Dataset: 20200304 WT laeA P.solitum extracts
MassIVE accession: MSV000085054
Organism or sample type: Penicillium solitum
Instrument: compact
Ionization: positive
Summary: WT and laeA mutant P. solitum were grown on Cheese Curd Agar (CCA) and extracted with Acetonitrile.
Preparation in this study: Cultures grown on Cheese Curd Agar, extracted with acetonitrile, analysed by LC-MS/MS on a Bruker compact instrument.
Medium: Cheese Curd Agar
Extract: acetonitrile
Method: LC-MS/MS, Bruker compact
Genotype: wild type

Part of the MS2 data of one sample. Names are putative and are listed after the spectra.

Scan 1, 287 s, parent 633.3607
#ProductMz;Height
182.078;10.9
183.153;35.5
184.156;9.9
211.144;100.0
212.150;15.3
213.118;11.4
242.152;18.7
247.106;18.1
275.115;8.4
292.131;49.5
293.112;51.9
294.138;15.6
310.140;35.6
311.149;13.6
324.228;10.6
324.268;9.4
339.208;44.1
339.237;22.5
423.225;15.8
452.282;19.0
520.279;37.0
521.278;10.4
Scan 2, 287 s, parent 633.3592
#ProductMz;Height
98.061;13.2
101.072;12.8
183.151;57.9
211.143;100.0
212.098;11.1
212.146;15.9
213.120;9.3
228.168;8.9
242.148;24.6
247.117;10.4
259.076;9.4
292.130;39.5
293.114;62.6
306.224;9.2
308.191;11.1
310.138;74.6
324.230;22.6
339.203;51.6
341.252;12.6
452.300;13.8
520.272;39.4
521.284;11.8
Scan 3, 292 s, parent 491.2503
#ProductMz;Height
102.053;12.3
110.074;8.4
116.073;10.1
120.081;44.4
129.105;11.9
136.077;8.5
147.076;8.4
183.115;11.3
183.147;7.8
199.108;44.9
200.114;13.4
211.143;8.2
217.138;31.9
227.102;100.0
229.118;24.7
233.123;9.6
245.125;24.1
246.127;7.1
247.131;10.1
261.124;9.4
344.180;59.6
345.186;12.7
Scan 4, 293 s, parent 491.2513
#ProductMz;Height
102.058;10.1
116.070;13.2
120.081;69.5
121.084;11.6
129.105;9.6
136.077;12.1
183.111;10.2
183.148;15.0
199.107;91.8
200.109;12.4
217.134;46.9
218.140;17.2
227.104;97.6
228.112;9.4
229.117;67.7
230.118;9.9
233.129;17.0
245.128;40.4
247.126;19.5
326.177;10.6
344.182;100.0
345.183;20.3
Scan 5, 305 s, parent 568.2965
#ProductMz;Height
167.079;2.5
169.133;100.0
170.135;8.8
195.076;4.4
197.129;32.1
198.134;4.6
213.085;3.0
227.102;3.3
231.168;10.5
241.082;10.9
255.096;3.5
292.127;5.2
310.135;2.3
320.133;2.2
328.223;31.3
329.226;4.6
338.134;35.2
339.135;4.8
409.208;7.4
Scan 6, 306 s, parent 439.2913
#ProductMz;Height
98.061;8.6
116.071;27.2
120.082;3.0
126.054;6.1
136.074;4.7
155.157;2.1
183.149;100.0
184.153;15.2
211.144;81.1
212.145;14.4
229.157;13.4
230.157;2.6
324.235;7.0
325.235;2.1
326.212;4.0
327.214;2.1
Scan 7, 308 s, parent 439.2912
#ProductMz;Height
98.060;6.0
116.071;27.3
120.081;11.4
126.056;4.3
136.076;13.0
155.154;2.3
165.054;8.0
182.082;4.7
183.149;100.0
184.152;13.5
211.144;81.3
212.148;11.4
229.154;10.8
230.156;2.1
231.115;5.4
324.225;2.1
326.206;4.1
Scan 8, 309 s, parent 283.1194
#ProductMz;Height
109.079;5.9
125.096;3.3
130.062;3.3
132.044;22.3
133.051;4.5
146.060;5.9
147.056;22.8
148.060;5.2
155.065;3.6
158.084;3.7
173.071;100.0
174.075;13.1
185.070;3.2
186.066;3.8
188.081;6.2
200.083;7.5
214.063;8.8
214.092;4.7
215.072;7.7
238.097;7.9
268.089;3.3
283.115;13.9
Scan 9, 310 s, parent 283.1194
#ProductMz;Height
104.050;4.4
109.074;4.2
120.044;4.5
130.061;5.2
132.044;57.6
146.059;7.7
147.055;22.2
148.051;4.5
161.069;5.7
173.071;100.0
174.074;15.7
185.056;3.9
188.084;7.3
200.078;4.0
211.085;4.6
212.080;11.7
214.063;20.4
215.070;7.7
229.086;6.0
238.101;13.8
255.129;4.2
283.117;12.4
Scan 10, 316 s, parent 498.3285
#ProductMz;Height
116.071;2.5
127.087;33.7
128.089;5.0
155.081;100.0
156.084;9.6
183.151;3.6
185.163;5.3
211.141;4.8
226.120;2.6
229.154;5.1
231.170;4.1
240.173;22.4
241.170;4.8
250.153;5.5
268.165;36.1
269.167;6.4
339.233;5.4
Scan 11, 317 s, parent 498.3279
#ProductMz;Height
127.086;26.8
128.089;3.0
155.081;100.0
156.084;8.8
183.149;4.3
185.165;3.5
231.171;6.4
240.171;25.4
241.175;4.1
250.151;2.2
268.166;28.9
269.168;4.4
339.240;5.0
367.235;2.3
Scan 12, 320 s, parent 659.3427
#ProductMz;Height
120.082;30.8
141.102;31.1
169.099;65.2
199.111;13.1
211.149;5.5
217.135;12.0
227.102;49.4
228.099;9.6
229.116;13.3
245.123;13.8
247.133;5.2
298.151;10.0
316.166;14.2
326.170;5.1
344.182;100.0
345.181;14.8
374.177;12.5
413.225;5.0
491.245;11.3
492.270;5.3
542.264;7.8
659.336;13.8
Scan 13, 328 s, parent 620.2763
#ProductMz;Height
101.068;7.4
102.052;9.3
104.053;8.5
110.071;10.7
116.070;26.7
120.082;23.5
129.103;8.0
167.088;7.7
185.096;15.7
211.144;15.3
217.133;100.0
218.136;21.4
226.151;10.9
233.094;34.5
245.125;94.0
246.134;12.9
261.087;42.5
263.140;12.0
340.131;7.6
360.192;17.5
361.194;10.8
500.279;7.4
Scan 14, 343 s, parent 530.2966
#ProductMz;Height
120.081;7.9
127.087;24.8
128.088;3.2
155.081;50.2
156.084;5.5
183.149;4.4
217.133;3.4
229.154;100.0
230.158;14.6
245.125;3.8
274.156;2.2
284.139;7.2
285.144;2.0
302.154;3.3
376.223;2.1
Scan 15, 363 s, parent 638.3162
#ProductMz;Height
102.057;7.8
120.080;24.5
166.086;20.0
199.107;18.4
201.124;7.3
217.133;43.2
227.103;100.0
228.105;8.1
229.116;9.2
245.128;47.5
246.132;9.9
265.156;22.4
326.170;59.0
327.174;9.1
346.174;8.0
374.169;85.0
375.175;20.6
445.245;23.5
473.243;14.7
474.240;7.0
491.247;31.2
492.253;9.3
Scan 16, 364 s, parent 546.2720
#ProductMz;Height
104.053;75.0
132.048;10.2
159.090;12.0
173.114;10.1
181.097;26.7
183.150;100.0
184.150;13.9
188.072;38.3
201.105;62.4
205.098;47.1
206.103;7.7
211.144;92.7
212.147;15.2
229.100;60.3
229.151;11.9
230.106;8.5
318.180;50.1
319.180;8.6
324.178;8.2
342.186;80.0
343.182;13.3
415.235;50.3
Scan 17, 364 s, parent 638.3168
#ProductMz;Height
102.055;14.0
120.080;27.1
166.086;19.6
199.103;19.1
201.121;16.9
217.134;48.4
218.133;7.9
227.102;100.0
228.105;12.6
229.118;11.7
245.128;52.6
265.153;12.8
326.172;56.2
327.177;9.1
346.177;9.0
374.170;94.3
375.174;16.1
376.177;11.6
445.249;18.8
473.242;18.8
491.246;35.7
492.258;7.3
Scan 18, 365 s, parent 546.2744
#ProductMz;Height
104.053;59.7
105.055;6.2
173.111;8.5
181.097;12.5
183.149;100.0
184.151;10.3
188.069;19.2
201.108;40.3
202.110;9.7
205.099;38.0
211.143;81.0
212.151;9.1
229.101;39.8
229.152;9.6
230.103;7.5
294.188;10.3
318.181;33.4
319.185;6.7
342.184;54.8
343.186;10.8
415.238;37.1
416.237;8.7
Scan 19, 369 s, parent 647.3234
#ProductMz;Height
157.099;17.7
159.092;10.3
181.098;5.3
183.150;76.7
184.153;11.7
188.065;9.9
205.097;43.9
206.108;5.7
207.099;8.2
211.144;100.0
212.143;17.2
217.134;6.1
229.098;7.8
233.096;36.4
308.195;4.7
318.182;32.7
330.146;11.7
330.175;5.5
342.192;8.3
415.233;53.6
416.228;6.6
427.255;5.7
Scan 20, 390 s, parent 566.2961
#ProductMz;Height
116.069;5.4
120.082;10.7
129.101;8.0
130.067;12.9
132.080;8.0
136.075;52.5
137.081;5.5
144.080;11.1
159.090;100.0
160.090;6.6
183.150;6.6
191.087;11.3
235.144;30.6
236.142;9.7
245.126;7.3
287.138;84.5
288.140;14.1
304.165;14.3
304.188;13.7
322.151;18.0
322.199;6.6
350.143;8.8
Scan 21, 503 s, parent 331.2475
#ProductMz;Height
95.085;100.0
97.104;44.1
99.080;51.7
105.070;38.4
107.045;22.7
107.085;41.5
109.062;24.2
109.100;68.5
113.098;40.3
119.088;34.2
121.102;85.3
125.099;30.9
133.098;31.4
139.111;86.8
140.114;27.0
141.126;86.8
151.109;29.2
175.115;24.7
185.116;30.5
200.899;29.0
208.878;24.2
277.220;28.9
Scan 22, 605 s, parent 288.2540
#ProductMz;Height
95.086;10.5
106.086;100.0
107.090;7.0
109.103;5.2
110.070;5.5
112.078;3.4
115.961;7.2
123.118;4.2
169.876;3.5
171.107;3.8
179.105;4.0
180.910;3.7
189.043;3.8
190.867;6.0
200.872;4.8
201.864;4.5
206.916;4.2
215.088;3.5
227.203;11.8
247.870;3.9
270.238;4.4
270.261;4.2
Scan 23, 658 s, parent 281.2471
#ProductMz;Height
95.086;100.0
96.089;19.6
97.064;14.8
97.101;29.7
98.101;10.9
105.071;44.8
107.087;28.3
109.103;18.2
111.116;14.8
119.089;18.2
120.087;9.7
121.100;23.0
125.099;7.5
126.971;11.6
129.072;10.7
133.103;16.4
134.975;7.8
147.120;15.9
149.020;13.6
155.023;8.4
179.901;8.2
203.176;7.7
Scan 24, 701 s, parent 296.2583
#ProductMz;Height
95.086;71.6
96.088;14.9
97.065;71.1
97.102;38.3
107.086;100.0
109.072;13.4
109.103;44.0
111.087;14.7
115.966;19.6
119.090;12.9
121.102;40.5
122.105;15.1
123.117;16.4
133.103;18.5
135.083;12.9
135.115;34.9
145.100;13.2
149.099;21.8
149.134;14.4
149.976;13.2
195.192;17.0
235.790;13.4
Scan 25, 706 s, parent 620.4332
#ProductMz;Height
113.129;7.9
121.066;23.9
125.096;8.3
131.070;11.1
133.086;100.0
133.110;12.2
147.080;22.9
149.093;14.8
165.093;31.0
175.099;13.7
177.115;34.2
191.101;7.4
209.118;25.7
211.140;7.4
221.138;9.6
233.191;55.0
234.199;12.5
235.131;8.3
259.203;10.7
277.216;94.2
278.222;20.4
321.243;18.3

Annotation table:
1 (633.3607): C31H49N6O8+; most likely C31H48N6O8 as [M+H]+. No structure assigned.
Assigned peaks: 182.078 = C4H12N3O5+ | 211.144 = C11H19N2O2+ | 213.118 = C5H17N4O5+
2 (633.3592): C31H49N6O8+; most likely C31H48N6O8 as [M+H]+. No structure assigned. Class: Polypeptides.
Assigned peaks: 98.061 = C5H8NO+ | 101.072 = C4H9N2O+ | 183.151 = C10H19N2O+ | 211.143 = C11H19N2O2+ | 213.120 = C5H17N4O5+ | 228.168 = C11H22N3O2+ | 292.130 = C14H18N3O4+
3 (491.2503): C24H35N4O7+; most likely C24H34N4O7 as [M+H]+. No structure assigned.
Assigned peaks: 120.081 = C8H10N+ | 136.077 = C8H10NO+ | 147.076 = C5H11N2O3+ | 183.147 = C10H19N2O+ | 199.108 = C9H15N2O3+ | 227.102 = C10H15N2O4+ | 229.118 = C10H17N2O4+ | 233.123 = C8H17N4O4+ | 245.125 = C9H17N4O4+ | 261.124 = C14H17N2O3+
Structure candidates for C24H34N4O7 [M+H]+, most likely first: CC(C)C(NC(=O)C(CCC(=O)O)NC(=O)C1CCCN1C(=O)C(N)Cc1ccccc1)C(=O)O (in silico) 0.23 | other 0.77
4 (491.2513): C24H35N4O7+; most likely C24H34N4O7 as [M+H]+. No structure assigned. Class: Polypeptides.
Assigned peaks: 116.070 = C5H10NO2+ | 120.081 = C8H10N+ | 136.077 = C8H10NO+ | 183.111 = C4H15N4O4+ | 183.148 = C10H19N2O+ | 199.107 = C9H15N2O3+ | 217.134 = C13H17N2O+ | 228.112 = C13H14N3O+ | 233.129 = C13H17N2O2+ | 245.128 = C14H17N2O2+ | 247.126 = C10H19N2O5+ | 326.177 = C20H24NO3+
Structure candidates for C24H34N4O7 [M+H]+, most likely first: CC(C)C(NC(=O)C(CCC(=O)O)NC(=O)C1CCCN1C(=O)C(N)Cc1ccccc1)C(=O)O (in silico) 0.23 | other 0.77
5 (568.2965): C26H42N5O9+; most likely C26H41N5O9 as [M+H]+. No structure assigned.
Assigned peaks: 169.133 = C9H17N2O+ | 195.076 = C9H11N2O3+ | 197.129 = C10H17N2O2+ | 231.168 = C11H23N2O3+ | 241.082 = C10H13N2O5+
Structure candidates for C26H41N5O9 [M+H]+, most likely first: CC(C)CC(NC(=O)C(NC(=O)C1CCCN1C(=O)C(CCC(=O)O)NC(=O)C1CCC(=O)N1)C(C)C)C(=O)O (in silico) 0.08 | CCC(C)C(NC(=O)C(NC(=O)C1CCCN1C(=O)C(CCC(=O)O)NC(=O)C1CCC(=O)N1)C(C)C)C(=O)O (in silico) 0.03 | other 0.89
6 (439.2913): C22H39N4O5+; most likely C22H38N4O5 as [M+H]+. No structure assigned.
Assigned peaks: 98.061 = C5H8NO+ | 116.071 = C5H10NO2+ | 126.054 = C6H8NO2+ | 183.149 = C10H19N2O+ | 211.144 = C11H19N2O2+
Structure candidates for C22H38N4O5 [M+H]+, most likely first: CC(C)CC(N)C(=O)N1CCCC1C(=O)NC(CC(C)C)C(=O)N1CCCC1C(=O)O (in silico) 0.07 | CCC(C)C(N)C(=O)N1CCCC1C(=O)NC(CC(C)C)C(=O)N1CCCC1C(=O)O (in silico) 0.04 | CCC(C)C(NC(=O)C1CCCN1C(=O)C(N)CC(C)C)C(=O)N1CCCC1C(=O)O (in silico) 0.03 | other 0.86
7 (439.2912): C22H39N4O5+; most likely C22H38N4O5 as [M+H]+. No structure assigned.
Assigned peaks: 98.060 = C5H8NO+ | 116.071 = C5H10NO2+ | 120.081 = C8H10N+ | 126.056 = C6H8NO2+ | 136.076 = C8H10NO+ | 165.054 = C9H9O3+ | 182.082 = C9H12NO3+ | 183.149 = C10H19N2O+ | 211.144 = C11H19N2O2+ | 229.154 = C11H21N2O3+ | 326.206 = C16H28N3O4+
Structure candidates for C22H38N4O5 [M+H]+, most likely first: CC(C)CC(N)C(=O)N1CCCC1C(=O)NC(CC(C)C)C(=O)N1CCCC1C(=O)O (in silico) 0.07 | CCC(C)C(N)C(=O)N1CCCC1C(=O)NC(CC(C)C)C(=O)N1CCCC1C(=O)O (in silico) 0.04 | CCC(C)C(NC(=O)C1CCCN1C(=O)C(N)CC(C)C)C(=O)N1CCCC1C(=O)O (in silico) 0.03 | other 0.86
8 (283.1194): C15H15N4O2+; most likely C15H14N4O2 as [M+H]+. No structure assigned. Class: Diazanaphthalenes.
Assigned peaks: 132.044 = C8H6NO+ | 133.051 = C6H5N4+ | 146.060 = C9H8NO+ | 147.056 = C8H7N2O+ | 173.071 = C10H9N2O+ | 188.081 = C10H10N3O+ | 200.083 = C11H10N3O+ | 214.063 = C11H8N3O2+ | 238.097 = C14H12N3O+
9 (283.1194): C15H15N4O2+; most likely C15H14N4O2 as [M+H]+. No structure assigned.
Assigned peaks: 104.050 = C7H6N+ | 109.074 = C6H9N2+ | 120.044 = C7H6NO+ | 130.061 = C4H8N3O2+ | 132.044 = C8H6NO+ | 146.059 = C9H8NO+ | 147.055 = C8H7N2O+ | 148.051 = C7H6N3O+ | 173.071 = C10H9N2O+ | 211.085 = C13H11N2O+ | 212.080 = C12H10N3O+ | 214.063 = C11H8N3O2+ | 283.117 = precursor
10 (498.3285): C24H44N5O6+; most likely C24H43N5O6 as [M+H]+. No structure assigned.
Assigned peaks: 127.087 = C6H11N2O+ | 155.081 = C7H11N2O2+ | 211.141 = C6H19N4O4+ | 229.154 = C11H21N2O3+ | 231.170 = C11H23N2O3+ | 241.170 = C16H21N2+
11 (498.3279): C24H44N5O6+; most likely C24H43N5O6 as [M+H]+. No structure assigned. Class: Polypeptides.
Assigned peaks: 127.086 = C6H11N2O+ | 155.081 = C7H11N2O2+ | 183.149 = C10H19N2O+ | 231.171 = C11H23N2O3+ | 240.171 = C12H22N3O2+ | 268.166 = C13H22N3O3+
12 (659.3427): C32H47N6O9+; most likely C32H46N6O9 as [M+H]+. No structure assigned. Class: Carboxylic acids and derivatives.
Assigned peaks: 120.082 = C8H10N+ | 141.102 = C7H13N2O+ | 199.111 = C14H15O+ | 211.149 = C16H19+ | 217.135 = C13H17N2O+ | 316.166 = C17H22N3O3+ | 542.264 = C27H36N5O7+ | 659.336 = precursor
Structure candidates for C32H46N6O9 [M+H]+, most likely first: CC(N)C(=O)N1CCCC1C(=O)NC(Cc1ccccc1)C(=O)N1CCCC1C(=O)NC(CCC(=O)O)C(=O)NC(C(=O)O)C(C)C (in silico) 0.22 | other 0.78
13 (620.2763): C29H42N5O8S+; most likely C29H41N5O8S as [M+H]+. No structure assigned.
Assigned peaks: 104.053 = C4H10NS+ | 110.071 = C5H8N3+ | 116.070 = C5H10NO2+ | 120.082 = C8H10N+ | 129.103 = C6H13N2O+ | 167.088 = C10H15S+ | 185.096 = C13H13O+ | 211.144 = C11H19N2O2+ | 217.133 = C13H17N2O+ | 226.151 = C6H20N5O4+ | 245.125 = C9H17N4O4+
Structure candidates for C29H41N5O8S [M+H]+, most likely first: CSCCC(NC(=O)C(N)CCC(=O)O)C(=O)N1CCCC1C(=O)NC(Cc1ccccc1)C(=O)N1CCCC1C(=O)O (in silico) 0.23 | other 0.77
14 (530.2966): C27H40N5O6+; most likely C27H39N5O6 as [M+H]+. No structure assigned.
Assigned peaks: 120.081 = C8H10N+ | 127.087 = C6H11N2O+ | 155.081 = C7H11N2O2+ | 183.149 = C10H19N2O+ | 229.154 = C11H21N2O3+ | 284.139 = C16H18N3O2+
Structure candidates for C27H39N5O6 [M+H]+, most likely first: CCC(C)C(NC(=O)C1CCCN1C(=O)C(Cc1ccccc1)NC(=O)C1CCCN1C(=O)CN)C(=O)O 0.49 | CC(C)CC(NC(=O)C1CCCN1C(=O)C(Cc1ccccc1)NC(=O)C1CCCN1C(=O)CN)C(=O)O 0.21 | other 0.30
15 (638.3162): C33H44N5O8+; most likely C33H43N5O8 as [M+H]+. No structure assigned.
Assigned peaks: 120.080 = C8H10N+ | 166.086 = C9H12NO2+ | 199.107 = C9H15N2O3+ | 201.124 = C9H17N2O3+ | 217.133 = C13H17N2O+ | 227.103 = C10H15N2O4+ | 245.128 = C14H17N2O2+
Structure candidates for C33H43N5O8 [M+H]+, most likely first: CC(C)C(NC(=O)C(CCC(=O)O)NC(=O)C1CCCN1C(=O)C(N)Cc1ccccc1)C(=O)NC(Cc1ccccc1)C(=O)O (in silico) 0.22 | other 0.78
16 (546.2720): C27H40N5O5S+; most likely C27H39N5O5S as [M+H]+. No structure assigned.
Assigned peaks: 104.053 = C4H10NS+ | 132.048 = C5H10NOS+ | 159.090 = C10H11N2+ | 181.097 = C9H13N2O2+ | 183.150 = C10H19N2O+ | 201.105 = C9H17N2OS+ | 205.098 = C11H13N2O2+ | 211.144 = C11H19N2O2+
Structure candidates for C27H39N5O5S [M+H]+, most likely first: CSCCC(N)C(=O)N1CCCC1C(=O)NC(CC(C)C)C(=O)NC(Cc1c[nH]c2ccccc12)C(=O)O (in silico) 0.15 | CCC(C)C(NC(=O)C1CCCN1C(=O)C(N)CCSC)C(=O)NC(Cc1c[nH]c2ccccc12)C(=O)O (in silico) 0.07 | other 0.78
17 (638.3168): C33H44N5O8+; most likely C33H43N5O8 as [M+H]+. No structure assigned.
Assigned peaks: 102.055 = C4H8NO2+ | 120.080 = C8H10N+ | 166.086 = C9H12NO2+ | 199.103 = C4H15N4O5+ | 217.134 = C13H17N2O+ | 227.102 = C10H15N2O4+ | 229.118 = C10H17N2O4+ | 245.128 = C14H17N2O2+
Structure candidates for C33H43N5O8 [M+H]+, most likely first: CC(C)C(NC(=O)C(CCC(=O)O)NC(=O)C1CCCN1C(=O)C(N)Cc1ccccc1)C(=O)NC(Cc1ccccc1)C(=O)O (in silico) 0.22 | other 0.78
18 (546.2744): C27H40N5O5S+; most likely C27H39N5O5S as [M+H]+. No structure assigned.
Assigned peaks: 104.053 = C4H10NS+ | 173.111 = C8H17N2S+ | 181.097 = C9H13N2O2+ | 183.149 = C10H19N2O+ | 211.143 = C11H19N2O2+ | 212.151 = C9H18N5O+ | 229.152 = C11H21N2O3+
Structure candidates for C27H39N5O5S [M+H]+, most likely first: CSCCC(N)C(=O)N1CCCC1C(=O)NC(CC(C)C)C(=O)NC(Cc1c[nH]c2ccccc12)C(=O)O (in silico) 0.15 | CCC(C)C(NC(=O)C1CCCN1C(=O)C(N)CCSC)C(=O)NC(Cc1c[nH]c2ccccc12)C(=O)O (in silico) 0.07 | other 0.78
19 (647.3234): C31H47N6O7S+; most likely C31H46N6O7S as [M+H]+. No structure assigned.
Assigned peaks: 159.092 = C10H11N2+ | 181.098 = C9H13N2O2+ | 183.150 = C10H19N2O+ | 205.097 = C11H13N2O2+ | 211.144 = C11H19N2O2+ | 212.143 = C15H18N+ | 217.134 = C13H17N2O+
20 (566.2961): C30H40N5O6+; most likely C30H39N5O6 as [M+H]+. No structure assigned.
Assigned peaks: 120.082 = C8H10N+ | 130.067 = C9H8N+ | 132.080 = C9H10N+ | 136.075 = C8H10NO+ | 144.080 = C10H10N+ | 183.150 = C10H19N2O+ | 191.087 = C15H11+ | 235.144 = C13H19N2O2+ | 322.151 = C14H20N5O4+
Structure candidates for C30H39N5O6 [M+H]+, most likely first: CC(C)C(N)C(=O)NC(Cc1ccc(O)cc1)C(=O)NC(Cc1c[nH]c2ccccc12)C(=O)NC(C(=O)O)C(C)C (in silico) 0.19 | other 0.81
21 (331.2475): C18H35O5+; most likely C18H34O5 as [M+H]+. No structure assigned.
Assigned peaks: 95.085 = C7H11+ | 99.080 = C6H11O+ | 105.070 = C8H9+ | 107.085 = C8H11+ | 109.100 = C8H13+ | 121.102 = C9H13+ | 139.111 = C9H15O+ | 141.126 = C9H17O+ | 185.116 = C10H17O3+
22 (288.2540): C16H34NO3+; most likely C16H33NO3 as [M+H]+. No structure assigned.
Assigned peaks: 95.086 = C7H11+ | 106.086 = C4H12NO2+ | 123.118 = C9H15+ | 227.203 = C14H27O2+
Structure candidates for C16H33NO3 [M+H]+, most likely first: Lauryl diethanolamide, CCCCCCCCCCCC(=O)N(CCO)CCO 0.32 | N-[2-(2-hydroxyethoxy)ethyl]dodecanamide, CCCCCCCCCCCC(=O)NCCOCCO 0.07 | other 0.61
23 (281.2471): The ion is C18H33O2+.
Assigned peaks: 95.086 = C7H11+ | 97.064 = C6H9O+ | 97.101 = C7H13+ | 105.071 = C8H9+ | 107.087 = C8H11+ | 109.103 = C8H13+ | 111.116 = C8H15+ | 121.100 = C9H13+
24 (296.2583): The ion is C18H34NO2+.
Assigned peaks: 95.086 = C7H11+ | 97.065 = C6H9O+ | 97.102 = C7H13+ | 107.086 = C8H11+ | 109.103 = C8H13+ | 121.102 = C9H13+ | 123.117 = C9H15+ | 133.103 = C10H13+ | 135.115 = C10H15+ | 145.100 = C11H13+ | 149.134 = C11H17+
25 (620.4332): The ion is C32H62NO10+. Class: Benzene and substituted derivatives.
Assigned peaks: 121.066 = C8H9O+ | 125.096 = C8H13O+ | 131.070 = C6H11O3+ | 133.086 = C6H13O3+ | 147.080 = C10H11O+ | 209.118 = C12H17O3+ | 221.138 = C10H21O5+ | 233.191 = C16H25O+ | 235.131 = C14H19O3+ | 259.203 = C18H27O+ | 277.216 = C18H29O2+ | 321.243 = C20H33O3+
